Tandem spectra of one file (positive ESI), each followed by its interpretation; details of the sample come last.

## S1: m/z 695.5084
1) 146.982/119 (C2H5NaO4P+)
2) 512.443/999 (C32H59NNaO2+)
3) 636.436/397 (C34H64NNaO6P+)
4) 695.509/36 (C37H73N2NaO6P+ precursor)
Likely formula C37H73N2O6P ([M+Na]+, ion C37H73N2NaO6P+). (p = 0.99). RT = 13.8 min

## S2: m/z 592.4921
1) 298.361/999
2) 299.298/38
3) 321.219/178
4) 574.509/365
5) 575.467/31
No confident match or formula. RT = 14.3 min

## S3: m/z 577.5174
1) 93.070/36 (C7H9+)
2) 95.085/328 (C7H11+)
3) 97.101/148 (C7H13+)
4) 107.085/43 (C8H11+)
5) 109.101/243 (C8H13+)
6) 111.117/85 (C8H15+)
7) 121.101/143 (C9H13+)
8) 123.117/131 (C9H15+)
9) 125.132/25 (C9H17+)
10) 135.117/154 (C10H15+)
11) 137.132/67 (C10H17+)
12) 149.132/74 (C11H17+)
13) 151.148/42 (C11H19+)
14) 153.127/26 (C10H17O+)
15) 163.148/33 (C12H19+)
16) 165.164/36 (C12H21+)
17) 221.226/21 (C16H29+)
18) 237.221/22 (C16H29O+)
19) 239.237/108 (C16H31O+)
20) 247.242/78 (C18H31+)
21) 265.252/169 (C18H33O+)
22) 577.518/999 (C37H69O4+ precursor)
The ion is C37H69O4+. (p = 1.00). RT = 16.6 min

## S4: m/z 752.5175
1) 146.982/917 (C2H5NaO4P+)
2) 184.073/112
3) 465.237/63 (C23H39NaO6P+)
4) 547.471/510 (C35H63O4+)
5) 568.498/35
6) 569.454/999
7) 693.445/291 (C37H67NaO8P+)
8) 752.519/99 (C40H76NNaO8P+ precursor)
Likely formula C40H76NO8P ([M+Na]+, ion C40H76NNaO8P+). (p = 0.99). RT = 16.6 min

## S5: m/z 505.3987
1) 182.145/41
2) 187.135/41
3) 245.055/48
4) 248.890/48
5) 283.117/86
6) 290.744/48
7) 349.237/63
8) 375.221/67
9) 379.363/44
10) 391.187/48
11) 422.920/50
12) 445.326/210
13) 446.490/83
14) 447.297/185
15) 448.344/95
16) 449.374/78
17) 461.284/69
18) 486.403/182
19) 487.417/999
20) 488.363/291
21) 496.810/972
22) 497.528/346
Not annotated. RT = 16.7 min

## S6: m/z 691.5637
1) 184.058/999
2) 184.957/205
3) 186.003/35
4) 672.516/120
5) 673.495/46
No confident match or formula. RT = 16.9 min

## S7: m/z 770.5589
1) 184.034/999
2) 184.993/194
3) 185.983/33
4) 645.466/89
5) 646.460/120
Unassigned. RT = 17.5 min

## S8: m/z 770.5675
1) 184.061/999 (C8H10NO4+)
2) 645.527/140
3) 646.497/170
The ion is C43H81NO8P+. (p = 0.90). RT = 17.9 min

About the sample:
Species: Homo sapiens
This injection: extract: modified Folch chloroform/methanol; method: LC-MS positive mode, Orbitrap Velos, CSH column; material: plasma
Data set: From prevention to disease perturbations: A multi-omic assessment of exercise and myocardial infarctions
